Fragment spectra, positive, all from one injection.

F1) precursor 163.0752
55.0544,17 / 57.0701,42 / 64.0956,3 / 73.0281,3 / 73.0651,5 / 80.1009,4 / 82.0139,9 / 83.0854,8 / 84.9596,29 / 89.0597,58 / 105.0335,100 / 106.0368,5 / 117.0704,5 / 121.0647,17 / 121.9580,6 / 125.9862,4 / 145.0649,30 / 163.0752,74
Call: Composition C10H11O2+; not identified further. Retention time: 8.6 min.
Peak formulas, by exact mass: 163.0752: C10H11O2+ precursor; 145.0649: C10H9O+; 121.0647: C8H9O+; 117.0704: C9H9+; 105.0335: C7H5O+; 55.0544: C4H7+

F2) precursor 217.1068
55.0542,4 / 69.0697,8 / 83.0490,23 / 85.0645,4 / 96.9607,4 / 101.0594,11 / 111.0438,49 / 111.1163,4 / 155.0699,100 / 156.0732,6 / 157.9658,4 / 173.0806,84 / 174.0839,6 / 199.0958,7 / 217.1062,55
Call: Composition C10H17O5+; not identified further. Retention time: 8.6 min.
Peak formulas, by exact mass: 217.1062: C10H17O5+ precursor; 199.0958: C10H15O4+; 173.0806: C8H13O4+; 155.0699: C8H11O3+; 111.0438: C6H7O2+; 101.0594: C5H9O2+; 83.0490: C5H7O+; 69.0697: C5H9+

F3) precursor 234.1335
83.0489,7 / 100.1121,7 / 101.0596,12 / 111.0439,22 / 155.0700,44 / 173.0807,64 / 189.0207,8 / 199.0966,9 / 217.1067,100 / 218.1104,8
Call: Composition C10H20NO5+; not identified further. Retention time: 8.7 min.
Peak formulas, by exact mass: 217.1067: C10H17O5+; 199.0966: C10H15O4+; 173.0807: C8H13O4+; 155.0700: C8H11O3+; 111.0439: C6H7O2+; 101.0596: C5H9O2+; 83.0489: C5H7O+

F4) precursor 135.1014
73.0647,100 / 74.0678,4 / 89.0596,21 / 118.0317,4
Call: Composition C6H15O3+; not identified further. Likely class: Organooxygen compounds. Retention time: 8.7 min.
Peak formulas, by exact mass: 89.0596: C4H9O2+; 73.0647: C4H9O+

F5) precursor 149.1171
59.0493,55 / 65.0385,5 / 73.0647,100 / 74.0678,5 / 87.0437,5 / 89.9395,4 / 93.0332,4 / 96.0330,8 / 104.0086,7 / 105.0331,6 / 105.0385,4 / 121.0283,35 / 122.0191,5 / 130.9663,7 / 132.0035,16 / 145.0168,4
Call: Likely formula C7H16O3 ([M+H]+, ion C7H17O3+). Likely class: Organooxygen compounds. Retention time: 8.8 min.
Peak formulas, by exact mass: 87.0437: C4H7O2+; 73.0647: C4H9O+; 65.0385: C5H5+; 59.0493: C3H7O+
Candidates for C7H16O3 [M+H]+, with the chance of each: 1-(1-methoxypropan-2-yloxy)propan-2-ol, COCC(C)OCC(C)O, p=8%; 2-(2-methoxypropoxy)propan-1-ol, COC(C)COC(C)CO, p=3%; 1-(2-methoxypropoxy)propan-2-ol, COC(C)COCC(C)O, p=3%; none of these, p=86%

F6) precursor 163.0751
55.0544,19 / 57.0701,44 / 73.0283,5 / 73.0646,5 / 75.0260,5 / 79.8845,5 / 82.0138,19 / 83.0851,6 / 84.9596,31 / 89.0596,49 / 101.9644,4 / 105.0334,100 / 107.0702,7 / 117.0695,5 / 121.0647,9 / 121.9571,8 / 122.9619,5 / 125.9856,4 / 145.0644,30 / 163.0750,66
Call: Composition C10H11O2+; not identified further. Retention time: 8.8 min.
Peak formulas, by exact mass: 163.0750: C10H11O2+ precursor; 145.0644: C10H9O+; 121.0647: C8H9O+; 117.0695: C9H9+; 105.0334: C7H5O+; 73.0283: C3H5O2+; 55.0544: C4H7+

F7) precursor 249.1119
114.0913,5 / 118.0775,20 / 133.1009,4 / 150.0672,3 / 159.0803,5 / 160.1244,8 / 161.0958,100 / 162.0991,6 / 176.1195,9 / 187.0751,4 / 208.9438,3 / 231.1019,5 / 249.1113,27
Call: Composition C14H17O4+; not identified further. Retention time: 8.8 min.
Peak formulas, by exact mass: 249.1113: C14H17O4+ precursor; 231.1019: C14H15O3+; 187.0751: C12H11O2+; 161.0958: C11H13O+; 159.0803: C11H11O+; 133.1009: C10H13+; 118.0775: C9H10+•

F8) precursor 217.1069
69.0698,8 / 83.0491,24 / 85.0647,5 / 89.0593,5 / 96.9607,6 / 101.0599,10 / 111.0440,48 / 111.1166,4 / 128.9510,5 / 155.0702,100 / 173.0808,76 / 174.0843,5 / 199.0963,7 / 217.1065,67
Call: Composition C10H17O5+; not identified further. Retention time: 8.8 min.
Peak formulas, by exact mass: 217.1065: C10H17O5+ precursor; 199.0963: C10H15O4+; 173.0808: C8H13O4+; 155.0702: C8H11O3+; 111.1166: C8H15+; 111.0440: C6H7O2+; 101.0599: C5H9O2+; 89.0593: C4H9O2+; 85.0647: C5H9O+; 83.0491: C5H7O+; 69.0698: C5H9+

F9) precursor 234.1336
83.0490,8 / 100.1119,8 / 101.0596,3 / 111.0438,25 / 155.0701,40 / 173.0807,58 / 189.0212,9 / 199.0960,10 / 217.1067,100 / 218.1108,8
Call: Composition C10H20NO5+; not identified further. Retention time: 8.9 min.
Peak formulas, by exact mass: 217.1067: C10H17O5+; 199.0960: C10H15O4+; 173.0807: C8H13O4+; 155.0701: C8H11O3+; 111.0438: C6H7O2+; 83.0490: C5H7O+

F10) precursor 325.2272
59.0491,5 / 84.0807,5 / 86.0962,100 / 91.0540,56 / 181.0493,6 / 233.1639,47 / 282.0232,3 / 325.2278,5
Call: Composition C21H29N2O+; not identified further. Likely class: Carboxylic acids and derivatives. Retention time: 8.9 min.
Peak formulas, by exact mass: 325.2278: C21H29N2O+ precursor; 233.1639: C14H21N2O+; 91.0540: C7H7+; 86.0962: C5H12N+; 84.0807: C5H10N+; 59.0491: C3H7O+

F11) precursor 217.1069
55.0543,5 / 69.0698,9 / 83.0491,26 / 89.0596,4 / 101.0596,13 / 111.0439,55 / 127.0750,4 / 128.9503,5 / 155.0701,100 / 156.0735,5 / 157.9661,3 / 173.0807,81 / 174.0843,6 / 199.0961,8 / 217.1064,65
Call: Composition C10H17O5+; not identified further. Retention time: 9.0 min.
Peak formulas, by exact mass: 217.1064: C10H17O5+ precursor; 199.0961: C10H15O4+; 173.0807: C8H13O4+; 155.0701: C8H11O3+; 111.0439: C6H7O2+; 101.0596: C5H9O2+; 83.0491: C5H7O+; 69.0698: C5H9+; 55.0543: C4H7+

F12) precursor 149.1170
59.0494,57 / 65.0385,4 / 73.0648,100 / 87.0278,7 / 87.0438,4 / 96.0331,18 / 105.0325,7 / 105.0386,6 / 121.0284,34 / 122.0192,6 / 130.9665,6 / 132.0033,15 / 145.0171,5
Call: Likely formula C7H16O3 ([M+H]+, ion C7H17O3+). Likely class: Organooxygen compounds. Retention time: 9.0 min.
Peak formulas, by exact mass: 87.0438: C4H7O2+; 73.0648: C4H9O+; 65.0385: C5H5+; 59.0494: C3H7O+
Candidates for C7H16O3 [M+H]+, with the chance of each: 1-(1-methoxypropan-2-yloxy)propan-2-ol, COCC(C)OCC(C)O, p=8%; 2-(2-methoxypropoxy)propan-1-ol, COC(C)COC(C)CO, p=3%; 1-(2-methoxypropoxy)propan-2-ol, COC(C)COCC(C)O, p=3%; none of these, p=86%

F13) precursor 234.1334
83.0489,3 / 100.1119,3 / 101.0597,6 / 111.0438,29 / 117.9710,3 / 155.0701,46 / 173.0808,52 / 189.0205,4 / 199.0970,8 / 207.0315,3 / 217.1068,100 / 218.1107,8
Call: Composition C10H20NO5+; not identified further. Retention time: 9.0 min.
Peak formulas, by exact mass: 217.1068: C10H17O5+; 199.0970: C10H15O4+; 173.0808: C8H13O4+; 155.0701: C8H11O3+; 111.0438: C6H7O2+; 101.0597: C5H9O2+

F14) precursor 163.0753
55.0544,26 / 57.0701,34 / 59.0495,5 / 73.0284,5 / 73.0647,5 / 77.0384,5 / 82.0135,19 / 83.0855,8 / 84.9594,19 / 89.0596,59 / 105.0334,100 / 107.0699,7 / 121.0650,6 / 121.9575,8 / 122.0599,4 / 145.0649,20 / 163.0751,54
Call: Composition C10H11O2+; not identified further. Retention time: 9.1 min.
Peak formulas, by exact mass: 163.0751: C10H11O2+ precursor; 145.0649: C10H9O+; 121.0650: C8H9O+; 105.0334: C7H5O+; 77.0384: C6H5+; 73.0284: C3H5O2+; 59.0495: C3H7O+; 55.0544: C4H7+

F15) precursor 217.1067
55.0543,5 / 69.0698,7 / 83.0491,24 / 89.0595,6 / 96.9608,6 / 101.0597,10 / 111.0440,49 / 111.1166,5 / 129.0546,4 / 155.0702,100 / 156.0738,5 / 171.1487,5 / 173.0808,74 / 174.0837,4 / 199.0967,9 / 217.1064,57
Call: Composition C10H17O5+; not identified further. Retention time: 9.2 min.
Peak formulas, by exact mass: 217.1064: C10H17O5+ precursor; 199.0967: C10H15O4+; 173.0808: C8H13O4+; 155.0702: C8H11O3+; 129.0546: C6H9O3+; 111.1166: C8H15+; 111.0440: C6H7O2+; 101.0597: C5H9O2+; 89.0595: C4H9O2+; 83.0491: C5H7O+; 69.0698: C5H9+; 55.0543: C4H7+

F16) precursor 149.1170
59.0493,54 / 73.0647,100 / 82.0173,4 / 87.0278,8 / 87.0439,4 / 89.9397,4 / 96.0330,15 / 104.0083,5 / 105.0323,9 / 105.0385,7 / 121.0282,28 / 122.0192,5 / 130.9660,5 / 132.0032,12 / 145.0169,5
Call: Likely formula C7H16O3 ([M+H]+, ion C7H17O3+). Likely class: Organooxygen compounds. Retention time: 9.2 min.
Peak formulas, by exact mass: 87.0439: C4H7O2+; 73.0647: C4H9O+; 59.0493: C3H7O+
Candidates for C7H16O3 [M+H]+, with the chance of each: 1-(1-methoxypropan-2-yloxy)propan-2-ol, COCC(C)OCC(C)O, p=8%; 2-(2-methoxypropoxy)propan-1-ol, COC(C)COC(C)CO, p=3%; 1-(2-methoxypropoxy)propan-2-ol, COC(C)COCC(C)O, p=3%; none of these, p=86%

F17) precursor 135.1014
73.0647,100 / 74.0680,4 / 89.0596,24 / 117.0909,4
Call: Composition C6H15O3+; not identified further. Likely class: Organooxygen compounds. Retention time: 9.2 min.
Peak formulas, by exact mass: 117.0909: C6H13O2+; 89.0596: C4H9O2+; 73.0647: C4H9O+

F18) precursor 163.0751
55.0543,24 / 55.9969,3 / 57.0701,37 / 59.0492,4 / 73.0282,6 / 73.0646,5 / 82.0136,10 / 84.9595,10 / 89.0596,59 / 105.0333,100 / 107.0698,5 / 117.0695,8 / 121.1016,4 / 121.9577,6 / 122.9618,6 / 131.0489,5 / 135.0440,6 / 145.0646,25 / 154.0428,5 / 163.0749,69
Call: Composition C10H11O2+; not identified further. Retention time: 9.2 min.
Peak formulas, by exact mass: 163.0749: C10H11O2+ precursor; 145.0646: C10H9O+; 135.0440: C8H7O2+; 131.0489: C9H7O+; 117.0695: C9H9+; 105.0333: C7H5O+; 73.0282: C3H5O2+; 59.0492: C3H7O+; 55.0543: C4H7+

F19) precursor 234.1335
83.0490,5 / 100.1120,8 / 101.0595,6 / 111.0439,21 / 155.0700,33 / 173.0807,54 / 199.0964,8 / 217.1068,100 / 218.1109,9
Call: Composition C10H20NO5+; not identified further. Retention time: 9.3 min.
Peak formulas, by exact mass: 217.1068: C10H17O5+; 199.0964: C10H15O4+; 173.0807: C8H13O4+; 155.0700: C8H11O3+; 111.0439: C6H7O2+; 101.0595: C5H9O2+; 83.0490: C5H7O+

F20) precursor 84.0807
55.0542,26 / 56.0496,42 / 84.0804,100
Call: Composition C5H10N+; not identified further. Retention time: 9.3 min.
Peak formulas, by exact mass: 84.0804: C5H10N+ precursor; 56.0496: C3H6N+; 55.0542: C4H7+

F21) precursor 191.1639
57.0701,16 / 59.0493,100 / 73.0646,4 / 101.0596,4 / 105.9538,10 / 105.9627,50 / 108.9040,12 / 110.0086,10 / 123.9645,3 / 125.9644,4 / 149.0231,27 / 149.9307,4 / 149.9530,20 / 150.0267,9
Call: Likely formula C10H22O3 ([M+H]+, ion C10H23O3+). Likely class: Organooxygen compounds. Retention time: 9.4 min.
Peak formulas, by exact mass: 101.0596: C5H9O2+; 73.0646: C4H9O+; 59.0493: C3H7O+; 57.0701: C4H9+
Candidates for C10H22O3 [M+H]+, with the chance of each: 1-(1-butoxypropan-2-yloxy)propan-2-ol, CCCCOCC(C)OCC(C)O, p=20%; 2-(2-butoxypropoxy)propan-1-ol, CCCCOC(C)COC(C)CO, p=4%; none of these, p=76%

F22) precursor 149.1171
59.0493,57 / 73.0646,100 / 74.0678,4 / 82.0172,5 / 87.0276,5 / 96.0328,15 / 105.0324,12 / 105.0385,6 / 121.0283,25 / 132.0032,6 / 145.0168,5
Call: Likely formula C7H16O3 ([M+H]+, ion C7H17O3+). Likely class: Organooxygen compounds. Retention time: 9.5 min.
Peak formulas, by exact mass: 73.0646: C4H9O+; 59.0493: C3H7O+
Candidates for C7H16O3 [M+H]+, with the chance of each: 1-(1-methoxypropan-2-yloxy)propan-2-ol, COCC(C)OCC(C)O, p=8%; 2-(2-methoxypropoxy)propan-1-ol, COC(C)COC(C)CO, p=3%; 1-(2-methoxypropoxy)propan-2-ol, COC(C)COCC(C)O, p=3%; none of these, p=86%

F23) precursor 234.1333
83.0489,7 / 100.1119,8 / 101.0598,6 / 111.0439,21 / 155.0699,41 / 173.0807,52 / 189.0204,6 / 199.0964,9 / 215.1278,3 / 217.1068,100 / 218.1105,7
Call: Composition C10H20NO5+; not identified further. Retention time: 9.5 min.
Peak formulas, by exact mass: 217.1068: C10H17O5+; 199.0964: C10H15O4+; 173.0807: C8H13O4+; 155.0699: C8H11O3+; 111.0439: C6H7O2+; 101.0598: C5H9O2+; 83.0489: C5H7O+

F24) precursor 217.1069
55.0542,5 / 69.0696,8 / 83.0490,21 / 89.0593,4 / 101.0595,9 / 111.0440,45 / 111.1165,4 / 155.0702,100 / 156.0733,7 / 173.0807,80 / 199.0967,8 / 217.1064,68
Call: Composition C10H17O5+; not identified further. Retention time: 9.5 min.
Peak formulas, by exact mass: 217.1064: C10H17O5+ precursor; 199.0967: C10H15O4+; 173.0807: C8H13O4+; 155.0702: C8H11O3+; 111.1165: C8H15+; 111.0440: C6H7O2+; 101.0595: C5H9O2+; 89.0593: C4H9O2+; 83.0490: C5H7O+; 69.0696: C5H9+; 55.0542: C4H7+

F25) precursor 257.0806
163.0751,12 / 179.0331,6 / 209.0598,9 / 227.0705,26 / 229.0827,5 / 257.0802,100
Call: Composition C15H13O4+; not identified further. Retention time: 9.5 min.
Peak formulas, by exact mass: 257.0802: C15H13O4+ precursor; 227.0705: C14H11O3+; 209.0598: C14H9O2+; 179.0331: C9H7O4+
Candidates, with the chance of each: spiro[benzo[c]chromene-6,3'-oxetane]-3,8-diol, Oc1ccc2c(c1)OC1(COC1)c1cc(O)ccc1-2 as [M+H]+, p=14%; methysticin, COC1=CC(=O)OC(C=Cc2ccc3c(c2)OCO3)C1 as [M+H-H2O]+, p=6%; 6-[methoxy(phenyl)methylidene]-1,3-benzodioxol-5-one, COC(=C1C=C2OCOC2=CC1=O)c1ccccc1 as [M+H]+, p=6%; none of these, p=74%

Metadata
Listed for the study as a whole: Aspergillaceae sp., Meruliaceae sp.
MS platform: Q Exactive Plus
Sample: method: reverse phase LC-MS/MS, Q Exactive Plus; extract: ethanol swab extract; material: surface swab of wetted wood coupon (microbial growth)
Data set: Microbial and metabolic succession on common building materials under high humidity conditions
Keywords: metabolomics, built environment, wood
